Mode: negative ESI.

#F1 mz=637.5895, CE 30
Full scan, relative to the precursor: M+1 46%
311.307; 214 "C19H39N2O-" | 325.322; 202 "C20H41N2O-" | 505.320; 73 | 577.568; 1000 "C37H73N2O2- (C2H4O2 lost)"
Result: Ion formula C39H77N2O4-; adduct and structure open. It comes off at 6.6 min.

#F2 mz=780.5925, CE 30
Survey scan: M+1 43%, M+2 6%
78.958; 52 | 140.010; 50 | 333.280; 269 "C22H37O2-" | 335.296; 1000 "C22H39O2-" | 361.312; 673 "C24H41O2-" | 436.284; 53 "C21H43NO6P-" | 462.300; 52 "C23H45NO6P-" | 780.593; 417 "precursor"
Result: Likely formula C45H84NO7P ([M-H]-, ion C45H83NO7P-). It comes off at 6.7 min.

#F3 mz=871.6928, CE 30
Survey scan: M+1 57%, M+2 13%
78.958; 661 | 168.042; 639 "C4H11NO4P-" | 797.656; 1000 "C46H90N2O6P- (C3H6O2 lost)"
Result: Likely formula C47H93N2O6P ([M+CH3COO]-, ion C49H96N2O8P-). Class: Sphingolipids. It comes off at 6.7 min.

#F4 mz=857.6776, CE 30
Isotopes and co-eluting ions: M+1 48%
78.958; 543 | 168.042; 479 "C4H11NO4P-" | 797.656; 1000 "C46H90N2O6P- (C2H4O2 lost)"
Result: Lipid: SM 42:2;O2 (C47H93N2O6P, [M+HCOO]-). It comes off at 6.7 min.

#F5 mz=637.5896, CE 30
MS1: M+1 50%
217.902; 74 | 311.307; 216 "C19H39N2O-" | 325.322; 255 "C20H41N2O-" | 505.320; 196 | 577.568; 1000 "C37H73N2O2- (C2H4O2 lost)"
Result: Ion formula C39H77N2O4-; adduct and structure open. It comes off at 6.7 min.

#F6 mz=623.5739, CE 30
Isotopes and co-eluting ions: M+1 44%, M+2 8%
94.960; 49 | 228.071; 58 | 304.234; 83 | 311.307; 281 "C19H39N2O-" | 325.323; 331 "C20H41N2O-" | 563.555; 87 | 577.568; 1000 "C37H73N2O2- (CH2O2 lost)"
Result: Ion formula C38H75N2O4-; adduct and structure open. It comes off at 6.7 min.

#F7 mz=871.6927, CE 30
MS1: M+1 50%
78.958; 615 | 168.042; 580 "C4H11NO4P-" | 797.656; 1000 "C46H90N2O6P- (C3H6O2 lost)"
Result: Likely formula C47H93N2O6P ([M+CH3COO]-, ion C49H96N2O8P-). It comes off at 6.7 min.

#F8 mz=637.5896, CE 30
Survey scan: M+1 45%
311.307; 163 "C19H39N2O-" | 325.323; 173 "C20H41N2O-" | 505.322; 32 | 577.568; 1000 "C37H73N2O2- (C2H4O2 lost)"
Result: Ion formula C39H77N2O4-; adduct and structure open. It comes off at 6.7 min.

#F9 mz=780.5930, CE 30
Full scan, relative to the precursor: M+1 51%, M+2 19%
78.958; 56 | 140.011; 36 | 196.037; 30 | 333.280; 1000 "C22H37O2-" | 335.295; 68 "C22H39O2-" | 361.311; 370 "C24H41O2-" | 436.283; 32 | 446.305; 34 | 464.315; 76 "C23H47NO6P-" | 780.592; 306 "precursor"
Result: Ion formula C45H83NO7P-; adduct and structure open. It comes off at 6.7 min.

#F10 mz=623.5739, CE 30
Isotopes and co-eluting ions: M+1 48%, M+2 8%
107.914; 32 | 297.290; 34 | 311.307; 167 "C19H39N2O-" | 317.836; 31 | 325.322; 196 "C20H41N2O-" | 563.549; 137 | 577.568; 1000 "C37H73N2O2- (CH2O2 lost)"
Result: Ion formula C38H75N2O4-; adduct and structure open. It comes off at 6.7 min.

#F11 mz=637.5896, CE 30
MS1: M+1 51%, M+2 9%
311.308; 178 "C19H39N2O-" | 325.322; 171 "C20H41N2O-" | 505.320; 104 | 577.569; 1000 "C37H73N2O2- (C2H4O2 lost)"
Result: Ion formula C39H77N2O4-; adduct and structure open. It comes off at 6.8 min.

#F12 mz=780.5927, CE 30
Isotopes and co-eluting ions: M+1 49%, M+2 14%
78.958; 32 | 333.280; 1000 "C22H37O2-" | 446.304; 40 "C23H45NO5P-" | 464.315; 95 "C23H47NO6P-" | 780.593; 209 "precursor"
Result: Likely formula C45H84NO7P ([M-H]-, ion C45H83NO7P-). Class: Glycerophospholipids. It comes off at 6.8 min.

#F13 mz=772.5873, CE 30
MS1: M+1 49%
140.010; 33 | 281.249; 141 "C18H33O2-" | 283.264; 317 "C18H35O2-" | 309.280; 1000 "C20H37O2-" | 311.296; 72 "C20H39O2-" | 480.311; 41 "C23H47NO7P-" | 772.587; 236 "precursor"
Result: Lipid: PE 18:0_20:1 (C43H84NO8P, [M-H]-). It comes off at 6.8 min.

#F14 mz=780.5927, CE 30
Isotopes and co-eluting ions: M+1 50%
78.958; 40 | 333.280; 1000 "C22H37O2-" | 446.304; 39 | 464.315; 85 "C23H47NO6P-" | 780.592; 198 "precursor"
Result: Likely formula C45H84NO7P ([M-H]-, ion C45H83NO7P-). It comes off at 6.9 min.

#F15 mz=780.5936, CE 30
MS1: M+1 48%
78.958; 41 | 333.280; 1000 "C22H37O2-" | 446.302; 44 | 464.314; 76 "C23H47NO6P-" | 780.591; 193 "precursor"
Result: Likely formula C45H84NO7P ([M-H]-, ion C45H83NO7P-). It comes off at 6.9 min.

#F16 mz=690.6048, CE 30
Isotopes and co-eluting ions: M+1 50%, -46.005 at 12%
235.206; 51 "C16H27O-" | 261.223; 35 | 347.332; 38 | 356.651; 31 | 367.769; 31 | 388.357; 136 | 390.374; 240 "C26H48NO-" | 612.575; 34 | 614.587; 41 "C41H76NO2- (C2H4O3 lost)" | 644.599; 1000 "C42H78NO3- (CH2O2 lost)"
Result: Ion formula C43H80NO5-; adduct and structure open. It comes off at 6.9 min.

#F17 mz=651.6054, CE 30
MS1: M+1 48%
282.281; 68 "C18H36NO-" | 325.322; 497 "C20H41N2O-" | 591.584; 1000 "C38H75N2O2- (C2H4O2 lost)"
Result: Likely formula C38H76N2O2 ([M+CH3COO]-, ion C40H79N2O4-). It comes off at 7.0 min.
Candidates for C38H76N2O2 [M+CH3COO]-, with the chance of each: 0.46 CCCCCCCCCCCCCCCCCC(=O)NCCNC(=O)CCCCCCCCCCCCCCCCC; 0.04 CCCCCCCCCCCCCCCC(C)C(=O)NCCNC(=O)C(C)CCCCCCCCCCCCCCC; 0.50 other

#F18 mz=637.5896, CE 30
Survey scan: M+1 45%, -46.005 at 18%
282.280; 84 "C18H36NO-" | 304.241; 41 | 325.322; 517 "C20H41N2O-" | 591.584; 1000 "C38H75N2O2- (CH2O2 lost)"
Result: Ion formula C39H77N2O4-; adduct and structure open. It comes off at 7.0 min.

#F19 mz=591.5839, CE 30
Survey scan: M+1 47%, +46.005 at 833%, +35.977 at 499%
282.280; 139 "C18H36NO-" | 325.322; 966 "C20H41N2O-" | 591.584; 1000 "precursor"
Result: Likely formula C38H76N2O2 ([M-H]-, ion C38H75N2O2-). It comes off at 7.0 min.
Candidates for C38H76N2O2 [M-H]-, with the chance of each: 0.46 CCCCCCCCCCCCCCCCCC(=O)NCCNC(=O)CCCCCCCCCCCCCCCCC; 0.54 other

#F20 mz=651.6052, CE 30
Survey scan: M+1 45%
282.280; 72 "C18H36NO-" | 325.323; 485 "C20H41N2O-" | 591.584; 1000 "C38H75N2O2- (C2H4O2 lost)"
Result: Likely formula C38H76N2O2 ([M+CH3COO]-, ion C40H79N2O4-). It comes off at 7.1 min.
Candidates for C38H76N2O2 [M+CH3COO]-, with the chance of each: 0.46 CCCCCCCCCCCCCCCCCC(=O)NCCNC(=O)CCCCCCCCCCCCCCCCC; 0.04 CCCCCCCCCCCCCCCC(C)C(=O)NCCNC(=O)C(C)CCCCCCCCCCCCCCC; 0.50 other

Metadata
Species: Homo sapiens
Instrument: Thermo Q Exactive HF hybrid Orbitrap
Study design: Human iPSC-derived cardiomyocytes with HADHA mutation or knockout were compared with wild type after fatty acid supplementation. Untargeted lipidomics was used to study fatty acid oxidation defects and cardiolipin remodeling.
Sample metadata: method: reversed phase C18, negative mode; genotype: HADHA mutant; material: iPSC-derived cardiomyocytes; mass range: lowmz; time: 6 days; treatment: fatty acid supplementation
Study: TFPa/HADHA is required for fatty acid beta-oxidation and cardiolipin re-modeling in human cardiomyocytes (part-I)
